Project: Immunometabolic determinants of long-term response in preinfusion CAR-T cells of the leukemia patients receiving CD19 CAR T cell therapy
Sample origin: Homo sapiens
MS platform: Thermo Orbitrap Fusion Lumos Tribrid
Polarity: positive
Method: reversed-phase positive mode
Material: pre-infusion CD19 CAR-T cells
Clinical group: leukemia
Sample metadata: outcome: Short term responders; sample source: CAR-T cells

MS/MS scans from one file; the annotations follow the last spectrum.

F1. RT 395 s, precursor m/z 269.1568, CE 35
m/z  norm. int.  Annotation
269.157  139  C15H25O2S+ precursor
251.183  48
251.146  999  C15H23OS+
211.115  45  C12H19OS+
210.107  50
209.099  38
197.099  71  C11H17OS+
195.083  46  C11H15OS+
193.104  295  C12H17S+
183.084  127  C10H15OS+
181.104  34
179.089  317  C11H15S+
169.068  174  C9H13OS+
165.073  328  C10H13S+
159.117  43  C12H15+
155.088  79  C9H15S+
141.073  118  C8H13S+
131.085  31
127.057  91  C7H11S+
125.096  36
123.080  64  C8H11O+
119.085  44  C9H11+
117.070  58  C9H9+
116.052  69
109.064  88  C7H9O+
107.085  35
105.070  54  C8H9+
95.085  49  C7H11+
95.049  130  C6H7O+
93.070  64  C7H9+
93.036  713  C3H9OS+
91.054  87  C7H7+
81.070  53  C6H9+
79.054  44  C6H7+
75.026  585  C3H7S+
67.054  40  C5H7+
F2. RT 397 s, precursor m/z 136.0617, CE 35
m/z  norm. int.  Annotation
136.062  999  C5H6N5+ precursor
119.035  215  C5H3N4+
112.051  7
109.051  13  C4H5N4+
94.040  36  C4H4N3+
92.024  38  C4H2N3+
91.054  6
67.029  14  C3H3N2+
F3. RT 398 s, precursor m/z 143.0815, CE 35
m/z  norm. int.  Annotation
143.082  687  C6H11N2O2+ precursor
128.062  31
125.071  180  C6H9N2O+
120.024  343
115.123  145
115.087  480  C5H11N2O+
115.057  31
115.050  45  C4H7N2O2+
102.013  93
101.107  39
101.071  36
100.076  33
98.060  76  C5H8NO+
97.076  59  C5H9N2+
97.065  29
97.028  31
97.007  317
93.037  88
88.023  193
87.092  724  C4H11N2+
86.060  71  C4H8NO+
81.045  29
79.018  999  C5H3O+
78.997  189
75.026  65
72.044  411  C3H6NO+
71.060  128  C3H7N2+
70.065  109  C4H8N+
70.012  617
61.007  56
60.986  54
60.958  40
58.065  51  C3H8N+
56.965  429
56.049  37
55.054  72  C4H7+
F4. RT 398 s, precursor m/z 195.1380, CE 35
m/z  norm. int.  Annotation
195.138  414  C12H19O2+ precursor
177.128  184  C12H17O+
153.127  86  C10H17O+
137.096  999  C9H13O+
135.117  174  C10H15+
121.101  143  C9H13+
119.086  165  C9H11+
116.114  82
111.080  104  C7H11O+
109.101  141  C8H13+
109.065  280  C7H9O+
107.085  211  C8H11+
99.044  97  C5H7O2+
97.065  178  C6H9O+
95.049  687  C6H7O+
93.070  168  C7H9+
91.093  78
91.054  102  C7H7+
89.060  105
81.070  232  C6H9+
81.033  149  C5H5O+
79.054  220  C6H7+
71.952  108
71.049  137  C4H7O+
67.054  130  C5H7+
55.054  141  C4H7+
F5. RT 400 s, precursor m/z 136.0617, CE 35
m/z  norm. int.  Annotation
136.062  999  C5H6N5+ precursor
119.035  184  C5H3N4+
109.051  12  C4H5N4+
109.011  10
94.040  36  C4H4N3+
92.024  31  C4H2N3+
67.029  11  C3H3N2+
F6. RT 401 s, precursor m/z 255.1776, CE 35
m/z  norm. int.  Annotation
255.178  644  C15H27OS+ precursor
237.167  177  C15H25S+
213.131  89  C12H21OS+
193.799  33
190.944  35
173.099  67  C9H17OS+
169.104  73  C10H17S+
163.148  45  C12H19+
159.083  200  C8H15OS+
157.068  46  C8H13OS+
155.088  68  C9H15S+
145.996  33
145.068  276  C7H13OS+
141.073  67  C8H13S+
131.052  67  C6H11OS+
127.057  51  C7H11S+
121.101  130  C9H13+
119.052  78  C5H11OS+
116.053  48
115.057  61  C6H11S+
107.085  82  C8H11+
95.085  122  C7H11+
93.070  121  C7H9+
93.036  999  C3H9OS+
91.054  48  C7H7+
81.070  136  C6H9+
79.054  145  C6H7+
75.026  982  C3H7S+
67.054  71  C5H7+
58.955  31
55.054  34
F7. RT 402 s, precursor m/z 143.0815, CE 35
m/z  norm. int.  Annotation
143.081  505  C6H11N2O2+ precursor
126.054  26
125.071  148  C6H9N2O+
125.060  27
120.023  295
115.123  144
115.086  382  C5H11N2O+
115.057  27
102.013  84
101.071  26
100.075  29
98.060  59  C5H8NO+
97.076  28
97.065  42
97.007  233
93.036  68
88.023  240
87.092  589  C4H11N2+
86.060  47  C4H8NO+
83.049  28
79.018  999  C5H3O+
78.997  121
75.026  61
73.028  27
72.081  28
72.044  318  C3H6NO+
71.060  133  C3H7N2+
70.065  82  C4H8N+
70.012  492
61.007  38
60.986  25
58.065  20
56.965  367
56.049  28
55.054  58  C4H7+
F8. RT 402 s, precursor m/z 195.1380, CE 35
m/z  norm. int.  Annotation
195.138  338  C12H19O2+ precursor
177.127  164  C12H17O+
146.023  75
137.096  999  C9H13O+
135.117  184  C10H15+
121.101  122  C9H13+
119.086  122  C9H11+
109.958  97
109.065  374  C7H9O+
107.085  114  C8H11+
105.855  109
105.070  154  C8H9+
99.044  184  C5H7O2+
95.049  879  C6H7O+
93.070  173  C7H9+
93.036  129
91.054  207  C7H7+
89.060  140
83.049  116  C5H7O+
81.070  147  C6H9+
81.034  94  C5H5O+
79.054  223  C6H7+
71.952  127
71.049  221  C4H7O+
67.054  135  C5H7+
57.034  71  C3H5O+
55.054  127  C4H7+
55.018  140  C3H3O+

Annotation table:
F1 (269.1568): Level 4: C15H25O2S+.
F2 (136.0617): C5H5N5, seen as [M+H]+. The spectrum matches Adenine, Nc1ncnc2[nH]cnc12 (MSI level 2).
F3 (143.0815): Composition C6H11N2O2+; not identified further.
Possible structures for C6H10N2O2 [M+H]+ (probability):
20% piperazine-1,4-dicarbaldehyde, O=CN1CCN(C=O)CC1
13% Cyclo(-Ala-Ala), CC1NC(=O)C(C)NC1=O
7% 2-methyl-3-oxopiperazine-1-carbaldehyde, CC1C(=O)NCCN1C=O
60% other
F4 (195.1380): C12H19O2+; most likely C12H18O2 as [M+H]+. No structure assigned.
Possible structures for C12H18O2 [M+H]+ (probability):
10% 4-(5-butylfuran-2-yl)butan-2-one, CCCCc1ccc(CCC(C)=O)o1
90% other
F5 (136.0617): [M+H]+, C5H5N5, Nc1ncnc2[nH]cnc12, Adenine [level 2]
F6 (255.1776): Formula only (level 4): ion C15H27OS+; adduct uncertain.
F7 (143.0815): Composition C6H11N2O2+; not identified further.
Possible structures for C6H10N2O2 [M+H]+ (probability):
35% piperazine-1,4-dicarbaldehyde, O=CN1CCN(C=O)CC1
12% 2-methyl-3-oxopiperazine-1-carbaldehyde, CC1C(=O)NCCN1C=O
6% Cyclo(-Ala-Ala), CC1NC(=O)C(C)NC1=O
47% other
F8 (195.1380): Composition C12H19O2+; not identified further.
